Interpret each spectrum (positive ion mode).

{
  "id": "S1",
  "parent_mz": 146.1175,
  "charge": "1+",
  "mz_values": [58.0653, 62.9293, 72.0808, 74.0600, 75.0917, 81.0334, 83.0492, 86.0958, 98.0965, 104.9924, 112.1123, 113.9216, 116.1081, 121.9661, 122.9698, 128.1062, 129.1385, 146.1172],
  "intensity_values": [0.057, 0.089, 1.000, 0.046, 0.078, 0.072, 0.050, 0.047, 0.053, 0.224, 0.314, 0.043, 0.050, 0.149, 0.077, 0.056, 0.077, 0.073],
  "ann": ["C3H8N+ (C4H8O2 lost)", "", "C4H10N+ (C3H6O2 lost)", "C3H8NO+ (C4H8O lost)", "", "", "C5H7O+ (C2H9NO lost)", "C5H12N+ (C2H4O2 lost)", "C6H12N+ (CH4O2 lost)", "", "", "", "C6H14NO+ (CH2O lost)", "", "", "C7H14NO+ (H2O lost)", "", "precursor"]
}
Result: Composition C7H16NO2+; not identified further. (p = 0.99). Eluted at 5.7 min. Energy setting: 40.

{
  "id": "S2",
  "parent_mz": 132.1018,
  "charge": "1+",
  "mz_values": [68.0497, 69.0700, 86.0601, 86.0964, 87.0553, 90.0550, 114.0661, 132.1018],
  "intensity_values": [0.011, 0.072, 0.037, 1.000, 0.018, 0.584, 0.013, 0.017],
  "ann": ["", "C5H9+ (CH5NO2 lost)", "", "C5H12N+ (CH2O2 lost)", "", "C3H8NO2+ (C3H6 lost)", "", "precursor"]
}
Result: Likely formula C6H13NO2 ([M+H]+, ion C6H14NO2+). (p = 0.98). Eluted at 9.8 min. Energy setting: 40.
Possible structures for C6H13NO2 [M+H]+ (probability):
0.28 Leucine, CC(C)CC(N)C(=O)O
0.06 Isoleucine, CCC(C)C(N)C(=O)O
0.66 not listed

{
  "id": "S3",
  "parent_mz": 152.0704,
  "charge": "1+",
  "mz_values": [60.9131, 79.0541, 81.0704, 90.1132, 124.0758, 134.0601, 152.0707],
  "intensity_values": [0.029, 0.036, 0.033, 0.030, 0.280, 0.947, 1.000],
  "ann": ["", "", "", "", "C7H10NO+ (CO lost)", "C8H8NO+ (H2O lost)", "precursor"]
}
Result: Composition C8H10NO2+; not identified further. (p = 1.00). Eluted at 7.8 min. Energy setting: 40.

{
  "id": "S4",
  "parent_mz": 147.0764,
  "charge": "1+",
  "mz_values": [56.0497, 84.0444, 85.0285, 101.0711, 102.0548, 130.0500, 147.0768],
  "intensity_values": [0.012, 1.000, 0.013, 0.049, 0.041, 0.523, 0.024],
  "ann": ["C3H6N+ (C2H5NO3 lost)", "C4H6NO+ (CH5NO2 lost)", "C4H5O2+ (CH6N2O lost)", "C4H9N2O+ (CH2O2 lost)", "C4H8NO2+ (CH3NO lost)", "C5H8NO3+ (NH3 lost)", "precursor"]
}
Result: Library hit: Glutamine; C5H10N2O3; [M+H]+; N=C(O)CCC(N)C(=O)O. No standard was run, so an isomer is possible. Compound class: Organic acids and derivatives / Carboxylic acids and derivatives. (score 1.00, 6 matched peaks). Eluted at 10.5 min. Energy setting: 40.

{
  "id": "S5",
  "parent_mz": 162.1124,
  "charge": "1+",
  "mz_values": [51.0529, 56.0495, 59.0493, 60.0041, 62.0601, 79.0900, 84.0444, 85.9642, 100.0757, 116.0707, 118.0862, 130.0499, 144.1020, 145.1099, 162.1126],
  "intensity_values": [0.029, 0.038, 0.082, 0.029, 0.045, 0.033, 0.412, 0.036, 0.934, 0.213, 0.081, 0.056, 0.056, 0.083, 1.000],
  "ann": ["", "C3H6N+", "C3H7O+", "", "C2H8NO+", "", "C4H6NO+ (C3H10O2 lost)", "", "C5H10NO+ (C2H6O2 lost)", "C5H10NO2+ (C2H6O lost)", "C5H12NO2+ (C2H4O lost)", "", "C7H14NO2+ (H2O lost)", "", "precursor"]
}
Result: Composition C7H16NO3+; not identified further. (p = 0.90). Eluted at 8.2 min. Energy setting: 40.

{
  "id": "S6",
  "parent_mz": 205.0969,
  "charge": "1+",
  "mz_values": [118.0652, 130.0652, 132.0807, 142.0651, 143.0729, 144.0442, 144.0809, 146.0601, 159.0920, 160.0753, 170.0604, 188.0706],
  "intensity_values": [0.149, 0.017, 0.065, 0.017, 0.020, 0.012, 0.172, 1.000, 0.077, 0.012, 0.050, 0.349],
  "ann": ["C8H8N+ (C3H5NO2 lost)", "C9H8N+ indolylmethyl (quinolinium)", "C9H10N+ (C2H3NO2 lost)", "C10H8N+ (CH5NO2 lost)", "", "C9H6NO+ (C2H7NO lost)", "C10H10N+ (CH3NO2 lost)", "C9H8NO+ (C2H5NO lost)", "C10H11N2+ tryptophan immonium", "C10H10NO+ (CH3NO lost)", "C11H8NO+ (H2O + NH3 lost)", "C11H10NO2+ (NH3 lost)"]
}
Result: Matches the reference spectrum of Tryptophan. Formula C11H12N2O2, ion [M+H]+, structure NC(Cc1c[nH]c2ccccc12)C(=O)O. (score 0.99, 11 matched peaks). Eluted at 7.4 min. Energy setting: 40.

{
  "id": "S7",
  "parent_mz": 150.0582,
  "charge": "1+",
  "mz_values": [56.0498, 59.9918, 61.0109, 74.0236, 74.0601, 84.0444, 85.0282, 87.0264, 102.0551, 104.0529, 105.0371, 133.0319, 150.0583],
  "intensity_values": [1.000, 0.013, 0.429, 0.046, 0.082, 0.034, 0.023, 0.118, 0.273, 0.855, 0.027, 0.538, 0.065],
  "ann": ["C3H6N+ (C2H6O2S lost)", "", "C2H5S+ (C3H7NO2 lost)", "C2H4NO2+ (C3H8S lost)", "C3H8NO+ (C2H4OS lost)", "C4H6NO+ (CH6OS lost)", "C4H5O2+ (CH7NS lost)", "C4H7S+ (CH5NO2 lost)", "C4H8NO2+ (CH4S lost)", "C4H10NS+ (CH2O2 lost)", "C4H9OS+ (CH3NO lost)", "C5H9O2S+ (NH3 lost)", "precursor"]
}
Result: Level 2: Methionine | C5H11NO2S | [M+H]+ | CSCCC(N)C(=O)O Regioisomers cannot be ruled out by MS2. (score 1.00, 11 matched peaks). Eluted at 8.1 min. Energy setting: 40.

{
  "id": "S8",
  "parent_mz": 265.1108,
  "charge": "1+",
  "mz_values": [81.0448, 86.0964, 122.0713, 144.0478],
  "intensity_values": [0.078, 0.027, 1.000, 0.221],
  "ann": ["C4H5N2+", "", "C6H8N3+", "C6H10NOS+"]
}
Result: Composition C12H17N4OS+; not identified further. Class: Diazines. (p = 1.00). Eluted at 8.0 min. Energy setting: 40.

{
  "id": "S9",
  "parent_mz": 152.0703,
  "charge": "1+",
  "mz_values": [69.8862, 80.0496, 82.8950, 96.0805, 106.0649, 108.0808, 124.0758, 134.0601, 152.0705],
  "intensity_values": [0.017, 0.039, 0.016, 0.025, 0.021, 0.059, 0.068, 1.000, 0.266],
  "ann": ["", "", "", "", "", "C7H10N+ (CO2 lost)", "C7H10NO+ (CO lost)", "C8H8NO+ (H2O lost)", "precursor"]
}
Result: Composition C8H10NO2+; not identified further. (p = 1.00). Eluted at 7.0 min. Energy setting: 40.

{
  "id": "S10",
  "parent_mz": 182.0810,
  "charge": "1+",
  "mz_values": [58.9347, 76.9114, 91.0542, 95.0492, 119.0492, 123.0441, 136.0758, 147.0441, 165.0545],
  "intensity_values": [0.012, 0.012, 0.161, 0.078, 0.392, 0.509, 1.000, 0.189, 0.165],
  "ann": ["", "", "C7H7+ (C2H5NO3 lost)", "C6H7O+ (C3H5NO2 lost)", "C8H7O+ (CH5NO2 lost)", "C7H7O2+ (C2H5NO lost)", "C8H10NO+ (CH2O2 lost)", "C9H7O2+ (H2O + NH3 lost)", "C9H9O3+ (NH3 lost)"]
}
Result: Tyrosine, C9H11NO3, [M+H]+, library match (level 2). SMILES NC(Cc1ccc(O)cc1)C(=O)O A positional isomer or stereoisomer could give the same spectrum. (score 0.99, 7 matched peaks). Eluted at 8.5 min. Energy setting: 40.

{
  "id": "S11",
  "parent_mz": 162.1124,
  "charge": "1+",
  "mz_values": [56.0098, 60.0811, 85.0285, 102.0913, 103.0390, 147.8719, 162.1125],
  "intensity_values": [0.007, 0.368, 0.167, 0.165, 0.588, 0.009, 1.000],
  "ann": ["", "C3H10N+", "C4H5O2+ (C3H11NO lost)", "C5H12NO+ (C2H4O2 lost)", "C4H7O3+ (C3H9N lost)", "", "precursor"]
}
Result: Composition C7H16NO3+; not identified further. (p = 1.00). Eluted at 9.9 min. Energy setting: 40.

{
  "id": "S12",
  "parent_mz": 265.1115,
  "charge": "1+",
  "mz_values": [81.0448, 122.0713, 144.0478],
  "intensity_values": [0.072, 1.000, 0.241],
  "ann": ["C4H5N2+", "C6H8N3+", "C6H10NOS+"]
}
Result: Composition C12H17N4OS+; not identified further. Class: Diazines. (p = 1.00). Eluted at 8.6 min. Energy setting: 40.

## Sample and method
Organism or sample type: Mus musculus
Instrument: Thermo Q Exactive Plus Orbitrap
Material: bone marrow-derived macrophages
Treatment: untreated
Genotype: ApoE knockout
Sample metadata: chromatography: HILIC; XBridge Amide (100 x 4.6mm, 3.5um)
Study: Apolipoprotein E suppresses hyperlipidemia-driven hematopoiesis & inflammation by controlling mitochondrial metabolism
